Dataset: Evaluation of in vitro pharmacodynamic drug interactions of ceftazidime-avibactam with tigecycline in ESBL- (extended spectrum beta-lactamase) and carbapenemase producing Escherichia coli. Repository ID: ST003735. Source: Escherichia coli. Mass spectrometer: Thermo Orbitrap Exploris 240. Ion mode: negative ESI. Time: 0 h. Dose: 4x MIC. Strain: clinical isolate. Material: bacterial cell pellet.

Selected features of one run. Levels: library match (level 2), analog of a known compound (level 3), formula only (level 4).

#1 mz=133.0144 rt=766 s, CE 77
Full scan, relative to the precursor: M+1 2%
s, 40-100%: 71.0139 [C3H3O2- loss of CH2O3], 115.0039 [C4H3O4- loss of H2O]
m, 10-40%: 43.0191 [C2H3O- loss of C2H2O4], 72.9932 [C2HO3- loss of C2H4O2], 133.0143 [C4H5O5- precursor]
w, 0-10%: 120.1032
ID: The ion is C4H5O5-.

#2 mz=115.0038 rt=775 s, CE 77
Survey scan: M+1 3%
s, 40-100%: 71.0139 [C3H3O2- loss of CO2]
m, 10-40%: 71.0505, 115.0044 [C4H3O4- precursor]
ID: Ion C4H3O4-, likely [M-H]- of C4H4O4; structure open.
Chance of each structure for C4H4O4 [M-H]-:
- Fumaric acid, O=C(O)C=CC(=O)O, p=41%
- none of these, p=59%

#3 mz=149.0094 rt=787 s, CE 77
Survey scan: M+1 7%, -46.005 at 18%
s, 40-100%: 72.9934 [C2HO3- loss of C2H4O3], 87.0089 [C3H3O3- loss of CH2O3], 149.0097 [C4H5O6- precursor]
m, 10-40%: 43.0191 [C2H3O-], 50.0474, 58.8913, 59.0138 [C2H3O2- loss of C2H2O4], 116.0767
ID: The ion is C4H5O6-.

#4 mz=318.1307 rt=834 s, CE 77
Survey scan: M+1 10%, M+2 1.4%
s, 40-100%: 128.0355 [C5H6NO3-], 189.0883 [C7H13N2O4-]
m, 10-40%: 128.0717 [C6H10NO2-], 300.1206 [C12H18N3O6- loss of H2O]
w, 0-10%: 126.0563, 127.0516 [C5H7N2O2-], 127.0880, 145.0985 [C6H13N2O2-], 171.0782 [C7H11N2O3-], 212.1402, 238.1204, 256.1301 [C11H18N3O4- loss of CH2O3], 282.1100 [C12H16N3O5- loss of 2 H2O], 318.1308 [C12H20N3O7- precursor]
ID: The ion is C12H20N3O7-. Likely class: Carboxylic acids and derivatives.

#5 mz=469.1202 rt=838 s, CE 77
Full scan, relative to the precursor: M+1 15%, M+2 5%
s, 40-100%: 125.0246 [C6H5O3-]
m, 10-40%: 99.0453 [C5H7O2-], 143.0349 [C6H7O4-], 187.0252 [C7H7O6-]
w, 0-10%: 85.0296 [C4H5O2-]
ID: Best ion formula, uncertain: C17H25O15-. Likely class: Organooxygen compounds.

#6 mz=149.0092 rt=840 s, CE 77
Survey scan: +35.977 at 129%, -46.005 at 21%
s, 40-100%: 59.0138 [C2H3O2- loss of C2H2O4], 72.9933 [C2HO3- loss of C2H4O3], 87.0090 [C3H3O3- loss of CH2O3], 145.1261, 149.0098 [C4H5O6- precursor]
m, 10-40%: 76.0209
ID: The ion is C4H5O6-.

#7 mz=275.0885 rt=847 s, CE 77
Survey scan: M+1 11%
s, 40-100%: 102.0564 [C4H8NO2-], 128.0357 [C5H6NO3-], 146.0462 [C5H8NO4-]
m, 10-40%: 106.9099, 116.9285, 202.2487
ID: The ion is C10H15N2O7-. Likely class: Carboxylic acids and derivatives.

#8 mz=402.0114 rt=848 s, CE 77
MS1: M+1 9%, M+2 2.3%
s, 40-100%: 78.9591 [O3P- metaphosphate]
m, 10-40%: 158.9256
w, 0-10%: 110.0364 [C4H4N3O- (piece *n1ccc(=N)nc1O)], 272.9573 [C5H7O9P2-], 384.0000, 402.0119 [C9H14N3O11P2- precursor]
ID: [M-H]-, C9H15N3O11P2, O=P(O)(OCC1OC(n2ccc(=N)nc2O)C(O)C1O)OP(=O)(O)O, Cytidine 5'-diphosphate [level 2]. Compound class: Nucleosides, nucleotides, and analogues > Pyrimidine nucleotides.

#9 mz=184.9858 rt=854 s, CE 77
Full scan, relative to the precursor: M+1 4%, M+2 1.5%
s, 40-100%: 78.9592 [O3P-], 96.9698 [H2O4P- loss of C3H4O3]
w, 0-10%: 184.9854 [C3H6O7P- precursor]
ID: Ion C3H6O7P-, likely [M-H]- of C3H7O7P; structure open.
Chance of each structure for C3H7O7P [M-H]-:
- 3-phosphoglyceric acid, O=C(O)C(O)COP(=O)(O)O, p=9%
- 2-phosphoglyceric acid, O=C(O)C(CO)OP(=O)(O)O, p=8%
- none of these, p=83%

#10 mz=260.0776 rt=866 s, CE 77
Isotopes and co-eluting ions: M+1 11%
s, 40-100%: 98.0249 [C4H4NO2-], 160.0624 [C6H10NO4-], 242.0644
m, 10-40%: 56.0621
ID: Ion C10H14NO7-, likely [M-H]- of C10H15NO7; structure open. Likely class: Carboxylic acids and derivatives.
Chance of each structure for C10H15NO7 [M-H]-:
- 2-(3-carboxypropanoylamino)hexanedioic acid, O=C(O)CCCC(NC(=O)CCC(=O)O)C(=O)O, p=48%
- none of these, p=52%

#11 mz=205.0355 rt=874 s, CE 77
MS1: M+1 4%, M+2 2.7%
s, 40-100%: 125.0245 [C6H5O3- loss of CH4O4]
m, 10-40%: 71.0502 [C4H7O-], 87.0089 [C3H3O3-], 99.0455 [C5H7O2-], 101.0244 [C4H5O3-]
ID: [M-H]-, C7H10O7, CC(C(=O)O)C(O)(CC(=O)O)C(=O)O, 2-methylcitrate [level 2] No standard was run, so an isomer is possible. Compound class: Organic acids and derivatives / Carboxylic acids and derivatives.

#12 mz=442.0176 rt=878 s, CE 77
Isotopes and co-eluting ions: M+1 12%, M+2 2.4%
s, 40-100%: 78.9592 [O3P- metaphosphate]
m, 10-40%: 150.0423 [C5H4N5O- (piece *n1cnc2c(=O)nc(N)[nH]c21)], 158.9257
w, 0-10%: 344.0406 [C10H11N5O7P- (piece *P(=O)(O)OCC1OC(n2cnc3c(=O)nc(N)[nH]c32)C(O)C1O)], 424.0031
ID: [M-H]- of Guanosine diphosphate (C10H15N5O11P2); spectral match. OC1C(O)C(COP(=O)(O)OP(=O)(O)O)OC1n1cnc2c(=O)nc(N)[nH]c21. Belongs to Nucleosides, nucleotides, and analogues / Purine nucleotides.

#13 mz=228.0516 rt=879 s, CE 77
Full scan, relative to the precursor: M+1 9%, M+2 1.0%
s, 40-100%: 98.0249 [C4H4NO2-]
m, 10-40%: 128.0357 [C5H6NO3-]
w, 0-10%: 88.0496, 146.1013, 148.1474, 184.0066
ID: Ion C9H10NO6-, likely [M-H]- of C9H11NO6; structure open.

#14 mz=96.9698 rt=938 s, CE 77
s, 40-100%: 78.9593 [O3P- loss of H2O]
m, 10-40%: 96.9700 [H2O4P- precursor]
w, 0-10%: 59.9690, 79.9580
ID: The ion is H2O4P-. Possibly formed in the source.

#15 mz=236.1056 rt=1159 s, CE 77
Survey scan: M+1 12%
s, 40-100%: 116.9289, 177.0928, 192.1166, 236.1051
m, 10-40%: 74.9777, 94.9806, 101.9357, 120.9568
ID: Not annotated.

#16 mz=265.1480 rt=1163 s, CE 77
s, 40-100%: 59.0139 [C2H3O2-], 96.9602 [HO4S-]
m, 10-40%: 79.9576, 265.1490 [C12H25O4S- precursor]
w, 0-10%: 69.0530, 85.0299 [C4H5O2-]
ID: Ion C12H25O4S-, likely [M-H]- of C12H26O4S; structure open. Likely class: Organic sulfuric acids and derivatives.
Chance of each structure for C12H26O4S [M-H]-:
- Dodecyl sulfate, CCCCCCCCCCCCOS(=O)(=O)O, p=26%
- none of these, p=74%

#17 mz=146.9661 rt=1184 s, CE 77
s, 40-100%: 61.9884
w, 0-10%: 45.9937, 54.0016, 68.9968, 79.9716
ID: Unassigned.

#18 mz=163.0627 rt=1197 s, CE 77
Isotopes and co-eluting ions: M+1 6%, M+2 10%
s, 40-100%: 121.0520 [C5H5N4- loss of C2H2O]
m, 10-40%: 41.0148, 82.0414 [C3H4N3- loss of C4H3NO], 163.0636 [C7H7N4O- precursor]
ID: Ion C7H7N4O-, likely [M-H]- of C7H8N4O; structure open.
Chance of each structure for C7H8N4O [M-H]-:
- 2,5-dimethyl-1H-[1,2,4]triazolo[1,5-a]pyrimidin-7-one, Cc1cc(=O)n2[nH]c(C)nc2n1, p=12%
- 2-amino-5-methyl-6H-pyrazolo[1,5-a]pyrimidin-7-one, CC1=Nc2cc(N)nn2C(=O)C1, p=4%
- none of these, p=84%
